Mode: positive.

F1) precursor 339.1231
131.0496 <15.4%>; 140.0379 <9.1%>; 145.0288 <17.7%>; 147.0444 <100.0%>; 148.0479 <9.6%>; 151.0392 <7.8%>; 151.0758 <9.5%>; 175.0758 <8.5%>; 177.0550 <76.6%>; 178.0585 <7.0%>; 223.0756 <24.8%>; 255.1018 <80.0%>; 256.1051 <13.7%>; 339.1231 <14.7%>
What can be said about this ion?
C20H18O5, seen as [M+H]+. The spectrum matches Demethoxycurcumin, COc1cc(C=CC(=O)CC(=O)C=Cc2ccc(O)cc2)ccc1O (MSI level 2). It comes off at 4.6 min.
Peaks: 131.0496 = C9H7O+ | 145.0288 = C9H5O2+ | 147.0444 = C9H7O2+ coumaroyl acylium | 151.0392 = C8H7O3+ | 151.0758 = C9H11O2+ | 175.0758 = C11H11O2+ | 177.0550 = C10H9O3+ feruloyl acylium | 223.0756 = C15H11O2+ | 255.1018 = C16H15O3+ loss of C4H4O2 | 339.1231 = precursor

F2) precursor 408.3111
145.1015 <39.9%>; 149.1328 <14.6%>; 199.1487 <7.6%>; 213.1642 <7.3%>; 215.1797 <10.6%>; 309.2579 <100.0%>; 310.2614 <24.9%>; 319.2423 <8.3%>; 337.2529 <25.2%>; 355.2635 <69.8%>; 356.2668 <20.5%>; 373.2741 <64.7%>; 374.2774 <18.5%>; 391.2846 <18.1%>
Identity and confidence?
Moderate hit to 12-Ketolithocholic acid, CC(CCC(=O)O)C1CCC2C3CCC4CC(O)CCC4(C)C3CC(=O)C12C; C24H38O4 as [M+NH4]+. The formula is firmer than the structure. It comes off at 4.7 min.
Peaks: 145.1015 = C11H13+ | 149.1328 = C11H17+ | 199.1487 = C15H19+ | 213.1642 = C16H21+ | 215.1797 = C16H23+ | 309.2579 = C23H33+ loss of CH9NO4 | 337.2529 = C24H33O+ loss of H9NO3 | 355.2635 = C24H35O2+ loss of 2 H2O + NH3 | 373.2741 = C24H37O3+ loss of H2O + NH3 | 391.2846 = C24H39O4+ loss of NH3

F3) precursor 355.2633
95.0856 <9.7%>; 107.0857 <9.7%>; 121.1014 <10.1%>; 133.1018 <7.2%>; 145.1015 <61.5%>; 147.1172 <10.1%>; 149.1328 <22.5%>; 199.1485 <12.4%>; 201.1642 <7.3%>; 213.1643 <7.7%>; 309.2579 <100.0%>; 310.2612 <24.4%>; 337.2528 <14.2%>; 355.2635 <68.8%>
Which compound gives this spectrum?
The ion is C24H35O2+. May be an in-source fragment. It comes off at 4.7 min.
Peaks: 95.0856 = C7H11+ | 107.0857 = C8H11+ | 121.1014 = C9H13+ | 133.1018 = C10H13+ | 145.1015 = C11H13+ | 147.1172 = C11H15+ | 149.1328 = C11H17+ | 199.1485 = C15H19+ | 201.1642 = C15H21+ | 213.1643 = C16H21+ | 309.2579 = C23H33+ loss of CH2O2 | 337.2528 = C24H33O+ loss of H2O | 355.2635 = precursor

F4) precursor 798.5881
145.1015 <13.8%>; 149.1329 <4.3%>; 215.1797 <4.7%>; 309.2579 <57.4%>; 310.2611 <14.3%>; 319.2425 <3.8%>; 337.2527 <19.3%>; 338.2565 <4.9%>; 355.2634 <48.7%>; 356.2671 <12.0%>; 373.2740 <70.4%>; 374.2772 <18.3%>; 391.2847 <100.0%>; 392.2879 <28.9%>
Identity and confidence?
The ion is C48H80NO8+. Another ion of the same compound would help confirm this. It comes off at 4.7 min.
Peaks: 145.1015 = C11H13+ | 149.1329 = C11H17+ | 215.1797 = C16H23+ | 309.2579 = C23H33+ | 337.2527 = C24H33O+ | 355.2634 = C24H35O2+ | 373.2740 = C24H37O3+ | 391.2847 = C24H39O4+

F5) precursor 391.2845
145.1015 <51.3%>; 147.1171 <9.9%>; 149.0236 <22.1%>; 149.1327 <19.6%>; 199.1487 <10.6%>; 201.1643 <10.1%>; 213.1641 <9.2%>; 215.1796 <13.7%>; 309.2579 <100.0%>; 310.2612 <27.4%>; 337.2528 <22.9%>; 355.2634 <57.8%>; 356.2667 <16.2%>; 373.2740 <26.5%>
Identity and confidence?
Putatively 12-Ketolithocholic acid (C24H38O4, [M+H]+): CC(CCC(=O)O)C1CCC2C3CCC4CC(O)CCC4(C)C3CC(=O)C12C Possibly an in-source product of F2. It comes off at 4.7 min.
Peaks: 145.1015 = C11H13+ | 147.1171 = C11H15+ | 149.1327 = C11H17+ | 199.1487 = C15H19+ | 201.1643 = C15H21+ | 213.1641 = C16H21+ | 215.1796 = C16H23+ | 309.2579 = C23H33+ loss of CH6O4 | 337.2528 = C24H33O+ loss of 3 H2O | 355.2634 = C24H35O2+ loss of 2 H2O | 373.2740 = C24H37O3+ loss of H2O

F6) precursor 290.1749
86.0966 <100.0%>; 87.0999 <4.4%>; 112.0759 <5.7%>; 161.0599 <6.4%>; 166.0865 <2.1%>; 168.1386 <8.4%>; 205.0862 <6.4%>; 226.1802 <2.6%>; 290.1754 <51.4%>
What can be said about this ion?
Putatively Tetrahydropiperine (C17H23NO3, [M+H]+): O=C(CCCCc1ccc2c(c1)OCO2)N1CCCCC1. It comes off at 4.7 min.
Peaks: 86.0966 = C5H12N+ (piece *N1CCCCC1) | 112.0759 = C6H10NO+ (piece *C(=O)N1CCCCC1) | 161.0599 = C10H9O2+ | 168.1386 = C10H18NO+ (piece *CCCCC(=O)N1CCCCC1) | 205.0862 = C12H13O3+ (piece *C(=O)CCCCc1ccc2c(c1)OCO2) | 290.1754 = precursor

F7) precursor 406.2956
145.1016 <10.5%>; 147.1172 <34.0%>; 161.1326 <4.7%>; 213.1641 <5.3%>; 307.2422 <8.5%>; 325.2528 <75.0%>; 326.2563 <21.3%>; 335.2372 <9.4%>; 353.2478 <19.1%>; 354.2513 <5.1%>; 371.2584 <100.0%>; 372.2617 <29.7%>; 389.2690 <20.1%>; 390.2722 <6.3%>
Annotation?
The ion is C24H40NO4+. It comes off at 4.8 min.
Peaks: 145.1016 = C11H13+ | 147.1172 = C11H15+ | 161.1326 = C12H17+ | 213.1641 = C16H21+ | 307.2422 = C23H31+ loss of CH9NO4 | 325.2528 = C23H33O+ loss of CH7NO3 | 335.2372 = C24H31O+ loss of H9NO3 | 353.2478 = C24H33O2+ loss of 2 H2O + NH3 | 371.2584 = C24H35O3+ loss of H2O + NH3 | 389.2690 = C24H37O4+ loss of NH3

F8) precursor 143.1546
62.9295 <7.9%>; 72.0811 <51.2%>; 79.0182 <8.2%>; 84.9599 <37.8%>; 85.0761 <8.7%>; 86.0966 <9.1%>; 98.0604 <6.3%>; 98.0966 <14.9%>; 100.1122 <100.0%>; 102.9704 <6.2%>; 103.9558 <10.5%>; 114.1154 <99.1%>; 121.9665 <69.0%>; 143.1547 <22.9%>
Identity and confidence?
The ion is C8H19N2+. It comes off at 4.9 min.
Peaks: 72.0811 = C4H10N+ loss of C4H9N | 85.0761 = C4H9N2+ loss of C4H10 | 86.0966 = C5H12N+ loss of C3H7N | 98.0966 = C6H12N+ loss of C2H7N | 100.1122 = C6H14N+ loss of C2H5N | 143.1547 = precursor

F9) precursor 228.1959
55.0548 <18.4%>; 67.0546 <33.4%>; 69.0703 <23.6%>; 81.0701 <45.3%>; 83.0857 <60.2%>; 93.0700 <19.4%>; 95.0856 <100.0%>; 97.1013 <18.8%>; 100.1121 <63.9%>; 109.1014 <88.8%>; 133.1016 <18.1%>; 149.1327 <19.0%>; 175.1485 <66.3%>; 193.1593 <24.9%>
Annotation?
The ion is C13H26NO2+. It comes off at 4.9 min.
Peaks: 55.0548 = C4H7+ | 67.0546 = C5H7+ | 69.0703 = C5H9+ | 81.0701 = C6H9+ | 83.0857 = C6H11+ | 93.0700 = C7H9+ | 95.0856 = C7H11+ | 97.1013 = C7H13+ | 100.1121 = C6H14N+ | 109.1014 = C8H13+ | 133.1016 = C10H13+ loss of C3H13NO2 | 149.1327 = C11H17+ loss of C2H9NO2 | 175.1485 = C13H19+ loss of 2 H2O + NH3 | 193.1593 = C13H21O+ loss of H2O + NH3

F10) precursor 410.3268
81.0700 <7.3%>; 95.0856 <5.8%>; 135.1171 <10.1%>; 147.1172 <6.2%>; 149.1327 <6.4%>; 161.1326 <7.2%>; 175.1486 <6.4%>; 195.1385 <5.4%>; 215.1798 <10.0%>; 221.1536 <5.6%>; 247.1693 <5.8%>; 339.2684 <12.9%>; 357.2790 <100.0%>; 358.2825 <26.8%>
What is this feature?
C24H40O4, seen as [M+NH4]+. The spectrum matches Deoxycholic acid, C1CC(C(C)CCC(=O)O)C2(C)C(O)CC3C(CCC4CC(O)CCC43C)C12 (MSI level 2). Could also be ChenoDeoxyCholic acid (CC(CCC(=O)O)C1CCC2C3C(O)CC4CC(O)CCC4(C)C3CCC12C). It comes off at 4.9 min.
Peaks: 81.0700 = C6H9+ | 95.0856 = C7H11+ | 135.1171 = C10H15+ | 147.1172 = C11H15+ | 149.1327 = C11H17+ | 161.1326 = C12H17+ | 175.1486 = C13H19+ | 195.1385 = C12H19O2+ | 215.1798 = C16H23+ | 221.1536 = C14H21O2+ | 339.2684 = C24H35O+ loss of H9NO3 | 357.2790 = C24H37O2+ loss of 2 H2O + NH3

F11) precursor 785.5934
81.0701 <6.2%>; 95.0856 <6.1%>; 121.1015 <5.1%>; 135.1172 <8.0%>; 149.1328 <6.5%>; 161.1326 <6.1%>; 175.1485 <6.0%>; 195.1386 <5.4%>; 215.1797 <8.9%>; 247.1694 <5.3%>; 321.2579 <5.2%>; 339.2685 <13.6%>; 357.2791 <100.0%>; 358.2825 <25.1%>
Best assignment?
The ion is C48H81O8+. It comes off at 4.9 min.
Structure candidates for C24H40O4 [2M+H]+, most likely first: Deoxycholic acid, CC(CCC(=O)O)C1CCC2C3CCC4CC(O)CCC4(C)C3CC(O)C12C (30%) | ChenoDeoxyCholic acid, CC(CCC(=O)O)C1CCC2C3C(O)CC4CC(O)CCC4(C)C3CCC12C (13%) | Hyodeoxycholic acid, CC(CCC(=O)O)C1CCC2C3CC(O)C4CC(O)CCC4(C)C3CCC12C (5%) | CC(CCC(=O)O)C1CCC2C3CCC4CC(O)CCC4(C)C3C(O)CC12C (4%) | 1beta,3alpha-Dihydroxy-5beta-cholan-24-oic Acid, CC(CCC(=O)O)C1CCC2C3CCC4CC(O)CC(O)C4(C)C3CCC12C (3%) | other (45%)
Peaks: 81.0701 = C6H9+ | 95.0856 = C7H11+ | 121.1015 = C9H13+ | 135.1172 = C10H15+ | 149.1328 = C11H17+ | 161.1326 = C12H17+ | 175.1485 = C13H19+ | 195.1386 = C12H19O2+ | 215.1797 = C16H23+ | 247.1694 = C16H23O2+ | 321.2579 = C24H33+ | 339.2685 = C24H35O+ | 357.2791 = C24H37O2+

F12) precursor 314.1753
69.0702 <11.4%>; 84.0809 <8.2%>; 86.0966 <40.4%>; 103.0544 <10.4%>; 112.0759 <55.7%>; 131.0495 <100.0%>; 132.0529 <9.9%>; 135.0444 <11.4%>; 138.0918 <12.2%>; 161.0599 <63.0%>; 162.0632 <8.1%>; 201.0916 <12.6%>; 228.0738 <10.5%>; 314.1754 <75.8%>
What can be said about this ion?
The ion is C19H24NO3+. It comes off at 5.0 min.
Peaks: 69.0702 = C5H9+ | 84.0809 = C5H10N+ | 86.0966 = C5H12N+ | 103.0544 = C8H7+ | 112.0759 = C6H10NO+ | 131.0495 = C9H7O+ | 135.0444 = C8H7O2+ | 138.0918 = C8H12NO+ | 161.0599 = C10H9O2+ | 201.0916 = C13H13O2+ | 314.1754 = precursor

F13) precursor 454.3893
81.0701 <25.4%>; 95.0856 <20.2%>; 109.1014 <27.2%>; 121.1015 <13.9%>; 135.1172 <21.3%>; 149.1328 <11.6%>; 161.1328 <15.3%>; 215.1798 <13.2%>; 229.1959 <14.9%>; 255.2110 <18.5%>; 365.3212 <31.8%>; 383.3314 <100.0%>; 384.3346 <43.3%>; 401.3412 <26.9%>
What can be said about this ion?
Likely formula C27H48O4 ([M+NH4]+, ion C27H52NO4+). Class: Steroids and steroid derivatives. It comes off at 5.0 min.
Peaks: 81.0701 = C6H9+ | 95.0856 = C7H11+ | 109.1014 = C8H13+ | 121.1015 = C9H13+ | 135.1172 = C10H15+ | 149.1328 = C11H17+ | 161.1328 = C12H17+ | 215.1798 = C16H23+ | 229.1959 = C17H25+ | 365.3212 = C27H41+ loss of H11NO4 | 383.3314 = C27H43O+ loss of H9NO3 | 401.3412 = C27H45O2+ loss of 2 H2O + NH3

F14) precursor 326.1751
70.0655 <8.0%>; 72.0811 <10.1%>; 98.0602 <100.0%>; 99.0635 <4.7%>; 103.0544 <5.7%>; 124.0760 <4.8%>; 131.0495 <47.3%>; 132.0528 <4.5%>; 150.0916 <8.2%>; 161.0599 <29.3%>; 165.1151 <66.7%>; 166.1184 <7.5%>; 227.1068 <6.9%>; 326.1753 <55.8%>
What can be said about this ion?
The ion is C20H24NO3+. It comes off at 5.0 min.
Peaks: 70.0655 = C4H8N+ | 72.0811 = C4H10N+ | 98.0602 = C5H8NO+ | 103.0544 = C8H7+ | 124.0760 = C7H10NO+ | 131.0495 = C9H7O+ | 150.0916 = C9H12NO+ | 161.0599 = C10H9O2+ | 165.1151 = C10H15NO+• | 227.1068 = C15H15O2+ loss of C5H9NO | 326.1753 = precursor

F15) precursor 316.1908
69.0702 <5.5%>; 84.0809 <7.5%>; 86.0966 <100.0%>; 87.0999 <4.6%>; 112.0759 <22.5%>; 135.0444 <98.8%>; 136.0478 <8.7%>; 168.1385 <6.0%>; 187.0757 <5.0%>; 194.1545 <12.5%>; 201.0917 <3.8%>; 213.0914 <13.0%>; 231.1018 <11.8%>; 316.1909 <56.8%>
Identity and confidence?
Level 3: C19H25NO3 | [M+H]+ | piperettine or isomer | O=C(CCCCC=Cc1ccc2c(c1)OCO2)N1CCCCC1. It comes off at 5.1 min.
Peaks: 84.0809 = C5H10N+ | 86.0966 = C5H12N+ | 112.0759 = C6H10NO+ | 135.0444 = C8H7O2+ | 187.0757 = C12H11O2+ | 194.1545 = C12H20NO+ | 213.0914 = C14H13O2+ | 231.1018 = C14H15O3+ loss of C5H11N | 316.1909 = precursor

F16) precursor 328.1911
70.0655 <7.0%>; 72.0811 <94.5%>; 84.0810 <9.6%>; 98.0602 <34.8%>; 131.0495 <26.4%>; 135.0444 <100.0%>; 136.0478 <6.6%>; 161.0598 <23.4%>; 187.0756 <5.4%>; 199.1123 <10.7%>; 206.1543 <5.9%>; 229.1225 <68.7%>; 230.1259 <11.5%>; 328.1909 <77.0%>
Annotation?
The ion is C20H26NO3+. Class: Benzodioxoles. It comes off at 5.2 min.
Peaks: 70.0655 = C4H8N+ | 72.0811 = C4H10N+ | 84.0810 = C5H10N+ | 98.0602 = C5H8NO+ | 131.0495 = C9H7O+ | 135.0444 = C8H7O2+ | 161.0598 = C10H9O2+ | 187.0756 = C12H11O2+ | 199.1123 = C14H15O+ | 206.1543 = C13H20NO+ | 229.1225 = C15H17O2+ loss of C5H9NO | 328.1909 = precursor

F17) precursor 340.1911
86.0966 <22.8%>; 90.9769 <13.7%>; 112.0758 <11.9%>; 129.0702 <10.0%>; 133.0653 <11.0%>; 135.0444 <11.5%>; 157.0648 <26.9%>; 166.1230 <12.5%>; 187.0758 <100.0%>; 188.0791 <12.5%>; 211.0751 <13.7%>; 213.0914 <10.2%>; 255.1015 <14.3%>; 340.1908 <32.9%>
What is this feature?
The ion is C21H26NO3+. Class: Benzodioxoles. It comes off at 5.3 min.
Peaks: 86.0966 = C5H12N+ | 112.0758 = C6H10NO+ | 129.0702 = C10H9+ | 133.0653 = C9H9O+ | 135.0444 = C8H7O2+ | 157.0648 = C11H9O+ | 166.1230 = C10H16NO+ | 187.0758 = C12H11O2+ | 211.0751 = C14H11O2+ | 213.0914 = C14H13O2+ | 255.1015 = C16H15O3+ loss of C5H11N | 340.1908 = precursor

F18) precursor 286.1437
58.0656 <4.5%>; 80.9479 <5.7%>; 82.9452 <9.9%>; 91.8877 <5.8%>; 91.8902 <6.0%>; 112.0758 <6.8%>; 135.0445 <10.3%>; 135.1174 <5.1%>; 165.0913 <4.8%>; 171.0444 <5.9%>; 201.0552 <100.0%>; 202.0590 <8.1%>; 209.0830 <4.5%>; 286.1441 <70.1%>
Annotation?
The ion is C17H20NO3+. It comes off at 5.4 min.
Peaks: 58.0656 = C3H8N+ | 112.0758 = C6H10NO+ | 135.0445 = C8H7O2+ | 135.1174 = C10H15+ | 165.0913 = C10H13O2+ | 171.0444 = C11H7O2+ | 201.0552 = C12H9O3+ loss of C5H11N | 286.1441 = precursor

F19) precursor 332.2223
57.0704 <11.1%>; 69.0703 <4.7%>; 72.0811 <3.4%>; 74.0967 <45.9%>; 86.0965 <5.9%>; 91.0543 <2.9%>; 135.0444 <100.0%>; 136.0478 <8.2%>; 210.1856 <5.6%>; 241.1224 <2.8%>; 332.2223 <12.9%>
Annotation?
The ion is C20H30NO3+. It comes off at 5.4 min.
Peaks: 57.0704 = C4H9+ | 69.0703 = C5H9+ | 74.0967 = C4H12N+ | 86.0965 = C5H12N+ | 135.0444 = C8H7O2+ | 210.1856 = C13H24NO+ | 332.2223 = precursor

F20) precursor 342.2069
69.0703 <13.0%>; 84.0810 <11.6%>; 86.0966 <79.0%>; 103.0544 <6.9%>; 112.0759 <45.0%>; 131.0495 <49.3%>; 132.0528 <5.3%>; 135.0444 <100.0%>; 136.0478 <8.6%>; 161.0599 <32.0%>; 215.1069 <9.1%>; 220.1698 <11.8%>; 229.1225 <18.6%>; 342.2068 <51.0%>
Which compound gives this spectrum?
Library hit: Pipernonaline; C21H27NO3; [M+H]+; O=C(C=CCCCCC=Cc1ccc2c(c1)OCO2)N1CCCCC1. It comes off at 5.5 min.
Peaks: 69.0703 = C5H9+ | 84.0810 = C5H10N+ tetrahydropyridinium (piperidine type) | 86.0966 = C5H12N+ (piece *N1CCCCC1) | 112.0759 = C6H10NO+ (piece *C(=O)N1CCCCC1) | 131.0495 = C9H7O+ | 135.0444 = C8H7O2+ | 161.0599 = C10H9O2+ (piece *CC=Cc1ccc2c(c1)OCO2) | 215.1069 = C14H15O2+ | 220.1698 = C14H22NO+ (piece *C=CCCCCC=CC(=O)N1CCCCC1) | 229.1225 = C15H17O2+ (piece *C=CCCCCC=Cc1ccc2c(c1)OCO2) | 342.2068 = precursor

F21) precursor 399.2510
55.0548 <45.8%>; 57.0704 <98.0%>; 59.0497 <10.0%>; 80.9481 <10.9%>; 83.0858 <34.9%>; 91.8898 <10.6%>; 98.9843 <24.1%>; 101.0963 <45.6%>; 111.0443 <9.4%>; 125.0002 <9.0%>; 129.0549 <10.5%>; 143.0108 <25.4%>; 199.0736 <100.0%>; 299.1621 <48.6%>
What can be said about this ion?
C18H39O7P, seen as [M+H]+; assigned to Tri(butoxyethyl)phosphate, CCCCOCCOP(=O)(OCCOCCCC)OCCOCCCC. It comes off at 5.6 min.
Structure candidates for C18H39O7P [M+H]+, most likely first: Tri(butoxyethyl)phosphate, CCCCOCCOP(=O)(OCCOCCCC)OCCOCCCC (94%) | other (6%)
Peaks: 55.0548 = C4H7+ | 57.0704 = C4H9+ (piece *CCCC) | 59.0497 = C3H7O+ | 83.0858 = C6H11+ | 98.9843 = H4O4P+ | 101.0963 = C6H13O+ (piece *CCOCCCC) | 111.0443 = C6H7O2+ | 125.0002 = C2H6O4P+ | 129.0549 = C6H9O3+ | 143.0108 = C2H8O5P+ | 199.0736 = C6H16O5P+ | 299.1621 = C12H28O6P+ (piece *OP(=O)(OCCOCCCC)OCCOCCCC)

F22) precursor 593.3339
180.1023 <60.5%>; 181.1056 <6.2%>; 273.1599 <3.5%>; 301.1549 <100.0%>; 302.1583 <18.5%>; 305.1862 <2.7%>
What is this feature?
The ion is C33H45N4O6+. Class: Tetrapyrroles and derivatives. It comes off at 5.6 min.
Peaks: 180.1023 = C10H14NO2+ | 301.1549 = C17H21N2O3+

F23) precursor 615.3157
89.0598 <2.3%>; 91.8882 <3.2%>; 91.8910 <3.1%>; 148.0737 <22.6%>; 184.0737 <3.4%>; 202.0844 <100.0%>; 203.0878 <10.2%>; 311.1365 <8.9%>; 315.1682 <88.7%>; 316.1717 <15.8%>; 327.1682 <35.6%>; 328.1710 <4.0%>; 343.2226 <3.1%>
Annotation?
Likely formula C33H44N4O6 ([M+Na]+, ion C33H44N4NaO6+). It comes off at 5.6 min.
Structure candidates for C33H44N4O6 [M+Na]+, most likely first: C=CC1=C(C)C(Cc2[nH]c(CC3=C(CCC(=O)O)C(C)C(=CC4NC(=O)C(C)C4CC)N3)c(CCC(=O)O)c2C)NC1=O (14%) | other (86%)
Peaks: 148.0737 = C7H11NNaO+ | 202.0844 = C10H13NNaO2+ | 315.1682 = C16H24N2NaO3+ | 327.1682 = C17H24N2NaO3+

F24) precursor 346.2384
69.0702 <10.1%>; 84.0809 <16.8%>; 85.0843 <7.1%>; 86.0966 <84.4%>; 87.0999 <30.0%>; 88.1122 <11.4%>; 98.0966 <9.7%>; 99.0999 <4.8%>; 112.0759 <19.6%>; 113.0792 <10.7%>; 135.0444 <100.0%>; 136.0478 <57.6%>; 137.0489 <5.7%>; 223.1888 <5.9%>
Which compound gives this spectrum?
Likely formula C21H31NO3 ([M+H]+, ion C21H32NO3+). It comes off at 5.6 min.
Structure candidates for C21H31NO3 [M+H]+, most likely first: 9-(1,3-benzodioxol-5-yl)-1-piperidin-1-ylnonan-1-one, O=C(CCCCCCCCc1ccc2c(c1)OCO2)N1CCCCC1 (in silico) (14%) | other (86%)
Peaks: 69.0702 = C5H9+ | 84.0809 = C5H10N+ | 86.0966 = C5H12N+ | 88.1122 = C5H14N+ | 98.0966 = C6H12N+ | 112.0759 = C6H10NO+ | 135.0444 = C8H7O2+

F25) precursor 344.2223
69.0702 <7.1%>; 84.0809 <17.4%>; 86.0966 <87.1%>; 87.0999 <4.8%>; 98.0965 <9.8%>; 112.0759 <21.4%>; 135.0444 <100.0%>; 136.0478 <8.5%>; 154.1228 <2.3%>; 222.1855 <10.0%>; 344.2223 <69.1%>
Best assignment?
Piperolein B, C21H29NO3, [M+H]+, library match (level 2). SMILES O=C(CCCCCCC=Cc1ccc2c(c1)OCO2)N1CCCCC1. It comes off at 5.7 min.
Peaks: 69.0702 = C5H9+ | 84.0809 = C5H10N+ tetrahydropyridinium (piperidine type) | 86.0966 = C5H12N+ (piece *N1CCCCC1) | 98.0965 = C6H12N+ | 112.0759 = C6H10NO+ (piece *C(=O)N1CCCCC1) | 135.0444 = C8H7O2+ | 154.1228 = C9H16NO+ (piece *CCCC(=O)N1CCCCC1) | 222.1855 = C14H24NO+ (piece *C=CCCCCCCC(=O)N1CCCCC1) | 344.2223 = precursor

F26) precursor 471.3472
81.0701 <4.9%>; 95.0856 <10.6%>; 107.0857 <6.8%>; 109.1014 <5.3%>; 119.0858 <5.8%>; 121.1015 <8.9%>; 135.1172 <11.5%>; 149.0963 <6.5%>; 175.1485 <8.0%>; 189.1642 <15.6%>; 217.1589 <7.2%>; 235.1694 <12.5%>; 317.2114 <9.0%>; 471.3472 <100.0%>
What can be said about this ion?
[M+H]+, C30H46O4, CC1(C(=O)O)CCC2(C)CCC3(C)C(=CC(=O)C4C5(C)CCC(O)C(C)(C)C5CCC43C)C2C1, enoxolone [level 2] Could also be CC1(C(=O)O)CCC2(C)CCC3(C)C(=C2C1)CC(=O)C1C2(C)CCC(O)C(C)(C)C2CCC13C. It comes off at 5.7 min.
Peaks: 81.0701 = C6H9+ | 95.0856 = C7H11+ | 107.0857 = C8H11+ | 109.1014 = C8H13+ | 119.0858 = C9H11+ | 121.1015 = C9H13+ | 135.1172 = C10H15+ | 149.0963 = C10H13O+ | 175.1485 = C13H19+ | 189.1642 = C14H21+ | 217.1589 = C15H21O+ | 235.1694 = C15H23O2+ | 317.2114 = C20H29O3+ | 471.3472 = precursor

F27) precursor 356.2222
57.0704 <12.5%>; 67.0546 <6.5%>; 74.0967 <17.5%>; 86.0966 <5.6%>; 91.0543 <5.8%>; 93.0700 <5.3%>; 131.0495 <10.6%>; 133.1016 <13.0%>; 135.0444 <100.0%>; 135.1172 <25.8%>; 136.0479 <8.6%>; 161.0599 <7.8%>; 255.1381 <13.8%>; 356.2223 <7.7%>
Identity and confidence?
The ion is C22H30NO3+. Class: Benzodioxoles. It comes off at 5.7 min.
Peaks: 57.0704 = C4H9+ | 67.0546 = C5H7+ | 74.0967 = C4H12N+ | 86.0966 = C5H12N+ | 91.0543 = C7H7+ | 93.0700 = C7H9+ | 131.0495 = C9H7O+ | 133.1016 = C10H13+ | 135.0444 = C8H7O2+ | 135.1172 = C10H15+ | 161.0599 = C10H9O2+ | 255.1381 = C17H19O2+ | 356.2223 = precursor

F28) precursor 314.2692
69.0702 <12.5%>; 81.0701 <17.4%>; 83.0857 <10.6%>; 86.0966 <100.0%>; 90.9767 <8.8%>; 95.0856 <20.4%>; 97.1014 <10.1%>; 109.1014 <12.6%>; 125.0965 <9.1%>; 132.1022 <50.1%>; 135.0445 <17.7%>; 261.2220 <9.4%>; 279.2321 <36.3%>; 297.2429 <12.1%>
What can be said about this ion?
The ion is C18H36NO3+. It comes off at 5.8 min.
Peaks: 69.0702 = C5H9+ | 81.0701 = C6H9+ | 83.0857 = C6H11+ | 95.0856 = C7H11+ | 97.1014 = C7H13+ | 109.1014 = C8H13+ | 125.0965 = C8H13O+ | 261.2220 = C18H29O+ loss of 2 H2O + NH3 | 279.2321 = C18H31O2+ loss of H2O + NH3 | 297.2429 = C18H33O3+ loss of NH3

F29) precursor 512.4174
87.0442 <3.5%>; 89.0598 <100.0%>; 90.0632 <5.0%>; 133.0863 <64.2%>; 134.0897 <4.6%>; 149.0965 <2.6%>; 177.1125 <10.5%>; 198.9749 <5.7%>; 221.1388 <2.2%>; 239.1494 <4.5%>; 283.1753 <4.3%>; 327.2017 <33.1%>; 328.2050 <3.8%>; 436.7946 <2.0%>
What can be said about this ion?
Likely formula C26H54O8 ([M+NH4]+, ion C26H58NO8+). Class: Organooxygen compounds. It comes off at 5.9 min.
Structure candidates for C26H54O8 [M+NH4]+, most likely first: Dodecylheptaglycol, CCCCCCCCCCCCOCCOCCOCCOCCOCCOCCOCCO (30%) | CCCCCCCCCCC(C)OCCOCCOCCOCCOCCOCCOCCO (in silico) (5%) | other (65%)
Peaks: 89.0598 = C4H9O2+ | 133.0863 = C6H13O3+ | 177.1125 = C8H17O4+ | 239.1494 = C10H23O6+ | 283.1753 = C12H27O7+ | 327.2017 = C14H31O8+

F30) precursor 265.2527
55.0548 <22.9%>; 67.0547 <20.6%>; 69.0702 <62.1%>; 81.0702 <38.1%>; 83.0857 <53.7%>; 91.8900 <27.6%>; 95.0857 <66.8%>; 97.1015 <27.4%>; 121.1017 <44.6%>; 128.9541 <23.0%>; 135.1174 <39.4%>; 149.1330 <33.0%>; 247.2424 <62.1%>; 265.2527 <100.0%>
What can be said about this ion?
The ion is C18H33O+. Class: Fatty Acyls. It comes off at 5.9 min.
Peaks: 55.0548 = C4H7+ | 67.0547 = C5H7+ | 69.0702 = C5H9+ | 81.0702 = C6H9+ | 83.0857 = C6H11+ | 95.0857 = C7H11+ | 97.1015 = C7H13+ | 121.1017 = C9H13+ | 135.1174 = C10H15+ | 149.1330 = C11H17+ | 247.2424 = C18H31+ loss of H2O | 265.2527 = precursor

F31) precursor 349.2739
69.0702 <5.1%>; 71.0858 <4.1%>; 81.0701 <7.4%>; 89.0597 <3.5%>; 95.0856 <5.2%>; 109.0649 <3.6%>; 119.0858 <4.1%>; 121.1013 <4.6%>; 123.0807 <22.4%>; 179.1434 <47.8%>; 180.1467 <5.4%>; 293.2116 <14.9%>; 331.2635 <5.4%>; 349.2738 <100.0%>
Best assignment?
The ion is C22H37O3+. It comes off at 5.9 min.
Peaks: 69.0702 = C5H9+ | 71.0858 = C5H11+ | 81.0701 = C6H9+ | 95.0856 = C7H11+ | 109.0649 = C7H9O+ | 119.0858 = C9H11+ | 121.1013 = C9H13+ | 123.0807 = C8H11O+ | 179.1434 = C12H19O+ | 293.2116 = C18H29O3+ loss of C4H8 | 331.2635 = C22H35O2+ loss of H2O | 349.2738 = precursor

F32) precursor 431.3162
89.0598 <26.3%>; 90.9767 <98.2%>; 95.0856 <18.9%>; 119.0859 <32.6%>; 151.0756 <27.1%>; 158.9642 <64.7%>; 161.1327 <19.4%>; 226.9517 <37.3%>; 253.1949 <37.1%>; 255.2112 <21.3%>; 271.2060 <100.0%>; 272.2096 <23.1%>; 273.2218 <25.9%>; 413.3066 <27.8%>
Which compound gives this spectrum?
Likely formula C27H42O4 ([M+H]+, ion C27H43O4+). It comes off at 6.0 min.
Peaks: 95.0856 = C7H11+ | 119.0859 = C9H11+ | 151.0756 = C9H11O2+ | 161.1327 = C12H17+ | 253.1949 = C19H25+ | 255.2112 = C19H27+ | 271.2060 = C19H27O+ | 273.2218 = C19H29O+ | 413.3066 = C27H41O3+ loss of H2O

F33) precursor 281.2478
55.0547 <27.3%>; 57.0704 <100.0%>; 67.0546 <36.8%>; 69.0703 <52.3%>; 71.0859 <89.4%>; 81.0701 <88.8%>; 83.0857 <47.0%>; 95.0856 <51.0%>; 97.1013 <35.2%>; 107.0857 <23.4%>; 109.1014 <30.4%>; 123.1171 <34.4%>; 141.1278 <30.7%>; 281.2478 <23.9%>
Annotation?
The ion is C18H33O2+. It comes off at 6.1 min.
Peaks: 55.0547 = C4H7+ | 57.0704 = C4H9+ | 67.0546 = C5H7+ | 69.0703 = C5H9+ | 71.0859 = C5H11+ | 81.0701 = C6H9+ | 83.0857 = C6H11+ | 95.0856 = C7H11+ | 97.1013 = C7H13+ | 107.0857 = C8H11+ | 109.1014 = C8H13+ | 123.1171 = C9H15+ | 141.1278 = C9H17O+ | 281.2478 = precursor

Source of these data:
Organism or sample type: Homo sapiens
Instrument: Q Exactive
Preparation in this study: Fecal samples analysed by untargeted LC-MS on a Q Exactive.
Material: feces
Clinical group: inflammatory bowel disease
Data set: IBD Stool Samples Metabolomics
MassIVE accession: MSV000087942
